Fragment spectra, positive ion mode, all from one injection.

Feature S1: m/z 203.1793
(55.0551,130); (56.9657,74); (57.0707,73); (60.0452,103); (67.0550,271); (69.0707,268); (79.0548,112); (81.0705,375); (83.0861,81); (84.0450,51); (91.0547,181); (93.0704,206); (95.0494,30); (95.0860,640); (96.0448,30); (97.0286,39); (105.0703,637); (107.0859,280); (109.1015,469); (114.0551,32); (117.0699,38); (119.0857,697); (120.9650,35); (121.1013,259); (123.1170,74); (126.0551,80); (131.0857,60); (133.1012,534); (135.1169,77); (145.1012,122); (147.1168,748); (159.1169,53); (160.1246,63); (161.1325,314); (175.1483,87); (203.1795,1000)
Composition C15H23+; not identified further. Energy setting: 27.5.
Peaks:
  203.1795 = C15H23+ (precursor)
  175.1483 = C13H19+ (loss of C2H4)
  161.1325 = C12H17+ (loss of C3H6)
  159.1169 = C12H15+ (loss of C3H8)
  147.1168 = C11H15+ (loss of C4H8)
  145.1012 = C11H13+ (loss of C4H10)
  135.1169 = C10H15+ (loss of C5H8)
  133.1012 = C10H13+ (loss of C5H10)
  131.0857 = C10H11+ (loss of C5H12)
  123.1170 = C9H15+ (loss of C6H8)
  121.1013 = C9H13+ (loss of C6H10)
  119.0857 = C9H11+ (loss of C6H12)
  117.0699 = C9H9+ (loss of C6H14)
  109.1015 = C8H13+ (loss of C7H10)
  107.0859 = C8H11+ (loss of C7H12)
  105.0703 = C8H9+ (loss of C7H14)
  95.0860 = C7H11+
  93.0704 = C7H9+
  91.0547 = C7H7+
  83.0861 = C6H11+
  81.0705 = C6H9+
  79.0548 = C6H7+
  69.0707 = C5H9+
  67.0550 = C5H7+
  57.0707 = C4H9+
  55.0551 = C4H7+

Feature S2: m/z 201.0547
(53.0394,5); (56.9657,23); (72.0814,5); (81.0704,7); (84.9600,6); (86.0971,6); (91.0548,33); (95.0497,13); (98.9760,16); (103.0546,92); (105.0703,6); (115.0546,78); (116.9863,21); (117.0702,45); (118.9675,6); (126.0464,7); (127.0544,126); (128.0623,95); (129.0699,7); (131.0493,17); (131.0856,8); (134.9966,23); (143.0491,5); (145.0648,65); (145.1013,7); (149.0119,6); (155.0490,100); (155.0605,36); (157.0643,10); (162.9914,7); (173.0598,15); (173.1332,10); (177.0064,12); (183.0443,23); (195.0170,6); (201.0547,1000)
Composition C12H9O3+; not identified further. Energy setting: 27.5.
Peaks:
  201.0547 = C12H9O3+ (precursor)
  183.0443 = C12H7O2+ (loss of H2O)
  173.0598 = C11H9O2+ (loss of CO)
  155.0490 = C11H7O+ (loss of CH2O2)
  145.0648 = C10H9O+ (loss of C2O2)
  131.0493 = C9H7O+ (loss of C3H2O2)
  129.0699 = C10H9+ (loss of C2O3)
  128.0623 = C10H8+•
  127.0544 = C10H7+ (loss of C2H2O3)
  117.0702 = C9H9+ (loss of C3O3)
  115.0546 = C9H7+ (loss of C3H2O3)
  103.0546 = C8H7+ (loss of C4H2O3)

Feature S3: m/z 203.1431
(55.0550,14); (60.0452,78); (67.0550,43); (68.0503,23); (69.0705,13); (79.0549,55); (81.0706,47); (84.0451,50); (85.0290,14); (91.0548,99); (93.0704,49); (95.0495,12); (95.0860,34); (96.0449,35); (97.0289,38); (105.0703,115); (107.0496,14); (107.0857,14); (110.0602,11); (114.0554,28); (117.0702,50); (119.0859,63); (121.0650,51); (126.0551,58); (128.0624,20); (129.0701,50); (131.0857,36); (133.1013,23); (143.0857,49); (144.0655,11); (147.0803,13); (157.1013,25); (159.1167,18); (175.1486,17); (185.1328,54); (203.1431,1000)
Composition C14H19O+; not identified further. Energy setting: 27.5.
Peaks:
  203.1431 = C14H19O+ (precursor)
  185.1328 = C14H17+ (loss of H2O)
  175.1486 = C13H19+ (loss of CO)
  159.1167 = C12H15+ (loss of C2H4O)
  157.1013 = C12H13+ (loss of C2H6O)
  147.0803 = C10H11O+ (loss of C4H8)
  143.0857 = C11H11+ (loss of C3H8O)
  133.1013 = C10H13+ (loss of C4H6O)
  131.0857 = C10H11+ (loss of C4H8O)
  129.0701 = C10H9+ (loss of C4H10O)
  128.0624 = C10H8+•
  121.0650 = C8H9O+ (loss of C6H10)
  119.0859 = C9H11+ (loss of C5H8O)
  117.0702 = C9H9+ (loss of C5H10O)
  107.0857 = C8H11+ (loss of C6H8O)
  107.0496 = C7H7O+ (loss of C7H12)
  105.0703 = C8H9+ (loss of C6H10O)
  95.0860 = C7H11+
  95.0495 = C6H7O+
  93.0704 = C7H9+
  91.0548 = C7H7+
  81.0706 = C6H9+
  79.0549 = C6H7+
  69.0705 = C5H9+
  67.0550 = C5H7+
  55.0550 = C4H7+

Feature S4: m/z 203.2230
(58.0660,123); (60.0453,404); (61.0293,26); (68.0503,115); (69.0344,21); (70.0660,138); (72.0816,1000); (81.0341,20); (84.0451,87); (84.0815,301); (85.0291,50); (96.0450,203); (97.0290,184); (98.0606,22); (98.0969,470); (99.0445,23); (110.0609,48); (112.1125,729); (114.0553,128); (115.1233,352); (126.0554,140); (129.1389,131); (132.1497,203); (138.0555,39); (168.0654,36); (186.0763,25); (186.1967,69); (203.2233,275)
Likely formula C10H26N4 ([M+H]+, ion C10H27N4+). Class: Organonitrogen compounds. Energy setting: 27.5.
Structure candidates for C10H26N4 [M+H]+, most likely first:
  Thermospermine, NCCCCNCCCNCCCN (0.30)
  N'-[3-[2-(methylamino)ethylamino]propyl]butane-1,4-diamine, CNCCNCCCNCCCCN (0.07)
  Spermine, NCCCNCCCCNCCCN (0.06)
  other (0.57)
Peaks:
  203.2233 = C10H27N4+ (precursor)
  186.1967 = C10H24N3+ (loss of NH3)
  132.1497 = C6H18N3+ (loss of C4H9N)
  129.1389 = C7H17N2+ (loss of C3H10N2)
  115.1233 = C6H15N2+ (loss of C4H12N2)
  98.0969 = C6H12N+
  84.0815 = C5H10N+
  72.0816 = C4H10N+
  70.0660 = C4H8N+
  68.0503 = C4H6N+
  58.0660 = C3H8N+

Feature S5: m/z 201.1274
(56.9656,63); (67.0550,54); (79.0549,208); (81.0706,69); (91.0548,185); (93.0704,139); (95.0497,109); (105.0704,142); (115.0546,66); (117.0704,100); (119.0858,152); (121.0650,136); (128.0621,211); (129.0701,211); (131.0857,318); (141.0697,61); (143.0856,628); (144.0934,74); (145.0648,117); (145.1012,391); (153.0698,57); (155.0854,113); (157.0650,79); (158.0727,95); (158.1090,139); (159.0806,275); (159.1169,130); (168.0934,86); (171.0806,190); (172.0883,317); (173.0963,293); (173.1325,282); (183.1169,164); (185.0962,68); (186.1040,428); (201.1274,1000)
Composition C14H17O+; not identified further. Energy setting: 27.5.
Peaks:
  201.1274 = C14H17O+ (precursor)
  186.1040 = C13H14O+•
  185.0962 = C13H13O+ (loss of CH4)
  183.1169 = C14H15+ (loss of H2O)
  173.1325 = C13H17+ (loss of CO)
  173.0963 = C12H13O+ (loss of C2H4)
  172.0883 = C12H12O+•
  171.0806 = C12H11O+ (loss of C2H6)
  168.0934 = C13H12+•
  159.1169 = C12H15+ (loss of C2H2O)
  159.0806 = C11H11O+ (loss of C3H6)
  158.1090 = C12H14+•
  158.0727 = C11H10O+•
  157.0650 = C11H9O+ (loss of C3H8)
  155.0854 = C12H11+ (loss of C2H6O)
  153.0698 = C12H9+ (loss of C2H8O)
  145.1012 = C11H13+ (loss of C3H4O)
  145.0648 = C10H9O+ (loss of C4H8)
  144.0934 = C11H12+•
  143.0856 = C11H11+ (loss of C3H6O)
  141.0697 = C11H9+ (loss of C3H8O)
  131.0857 = C10H11+ (loss of C4H6O)
  129.0701 = C10H9+ (loss of C4H8O)
  128.0621 = C10H8+•
  121.0650 = C8H9O+ (loss of C6H8)
  119.0858 = C9H11+ (loss of C5H6O)
  117.0704 = C9H9+ (loss of C5H8O)
  115.0546 = C9H7+ (loss of C5H10O)
  105.0704 = C8H9+ (loss of C6H8O)
  95.0497 = C6H7O+
  93.0704 = C7H9+
  91.0548 = C7H7+
  81.0706 = C6H9+
  79.0549 = C6H7+
  67.0550 = C5H7+

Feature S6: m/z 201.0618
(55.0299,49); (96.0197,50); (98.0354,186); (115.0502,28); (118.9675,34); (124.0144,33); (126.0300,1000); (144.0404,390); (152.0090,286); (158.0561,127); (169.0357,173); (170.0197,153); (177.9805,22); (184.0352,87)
Likely formula C6H8N4O4 ([M+H]+, ion C6H9N4O4+). Class: Diazines. Energy setting: 27.5.
Structure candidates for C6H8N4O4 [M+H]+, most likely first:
  COC(=O)Nc1c(N)[nH]c(=O)[nH]c1=O (in silico) (0.08)
  COC(=O)c1[nH]c(=O)[nH]c1NC(N)=O (in silico) (0.07)
  other (0.85)
Peaks:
  184.0352 = C6H6N3O4+ (loss of NH3)
  170.0197 = C5H4N3O4+ (loss of CH5N)
  169.0357 = C5H5N4O3+ (loss of CH4O)
  158.0561 = C5H8N3O3+ (loss of HNCO)
  144.0404 = C4H6N3O3+ (loss of C2H3NO)
  126.0300 = C4H4N3O2+ (loss of C2H5NO2)
  98.0354 = C3H4N3O+
  96.0197 = C3H2N3O+
  55.0299 = C2H3N2+

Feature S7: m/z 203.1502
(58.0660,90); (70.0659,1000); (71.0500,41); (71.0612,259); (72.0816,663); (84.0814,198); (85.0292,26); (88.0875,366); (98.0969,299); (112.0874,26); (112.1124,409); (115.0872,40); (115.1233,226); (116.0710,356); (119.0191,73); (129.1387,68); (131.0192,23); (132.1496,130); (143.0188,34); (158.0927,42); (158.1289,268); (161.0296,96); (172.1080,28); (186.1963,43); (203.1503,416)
Likely formula C8H18N4O2 ([M+H]+, ion C8H19N4O2+). Class: Carboxylic acids and derivatives. Energy setting: 27.5.
Structure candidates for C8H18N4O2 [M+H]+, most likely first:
  Symmetric dimethylarginine, CN=C(NC)NCCCC(N)C(=O)O (0.23)
  other (0.77)
Peaks:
  203.1503 = C8H19N4O2+ (precursor)
  158.1289 = C7H16N3O+ (loss of CH3NO)
  158.0927 = C6H12N3O2+ (loss of C2H7N)
  132.1496 = C6H18N3+ (loss of C2HNO2)
  129.1387 = C7H17N2+ (loss of CH2N2O2)
  116.0710 = C5H10NO2+ (loss of C3H9N3)
  115.1233 = C6H15N2+ (loss of C2H4N2O2)
  115.0872 = C5H11N2O+ (loss of C3H8N2O)
  112.1124 = C7H14N+ (loss of CH5N3O2)
  98.0969 = C6H12N+
  88.0875 = C3H10N3+
  84.0814 = C5H10N+
  72.0816 = C4H10N+
  71.0612 = C3H7N2+
  71.0500 = C4H7O+
  70.0659 = C4H8N+
  58.0660 = C3H8N+

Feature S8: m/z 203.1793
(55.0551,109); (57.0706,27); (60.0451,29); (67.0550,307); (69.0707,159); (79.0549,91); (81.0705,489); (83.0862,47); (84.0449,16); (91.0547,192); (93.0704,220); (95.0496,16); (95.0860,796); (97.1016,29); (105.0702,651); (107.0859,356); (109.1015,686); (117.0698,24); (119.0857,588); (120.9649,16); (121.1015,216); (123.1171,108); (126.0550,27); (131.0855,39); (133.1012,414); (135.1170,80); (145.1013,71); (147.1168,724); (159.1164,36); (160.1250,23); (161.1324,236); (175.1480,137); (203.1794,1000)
Composition C15H23+; not identified further. Energy setting: 27.5.
Peaks:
  203.1794 = C15H23+ (precursor)
  175.1480 = C13H19+ (loss of C2H4)
  161.1324 = C12H17+ (loss of C3H6)
  159.1164 = C12H15+ (loss of C3H8)
  147.1168 = C11H15+ (loss of C4H8)
  145.1013 = C11H13+ (loss of C4H10)
  135.1170 = C10H15+ (loss of C5H8)
  133.1012 = C10H13+ (loss of C5H10)
  131.0855 = C10H11+ (loss of C5H12)
  123.1171 = C9H15+ (loss of C6H8)
  121.1015 = C9H13+ (loss of C6H10)
  119.0857 = C9H11+ (loss of C6H12)
  109.1015 = C8H13+ (loss of C7H10)
  107.0859 = C8H11+ (loss of C7H12)
  105.0702 = C8H9+ (loss of C7H14)
  95.0860 = C7H11+
  93.0704 = C7H9+
  91.0547 = C7H7+
  83.0862 = C6H11+
  81.0705 = C6H9+
  79.0549 = C6H7+
  69.0707 = C5H9+
  67.0550 = C5H7+
  55.0551 = C4H7+

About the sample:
Species named by the depositors: Cucurbita moschata
Mass spectrometer: Q Exactive
Title: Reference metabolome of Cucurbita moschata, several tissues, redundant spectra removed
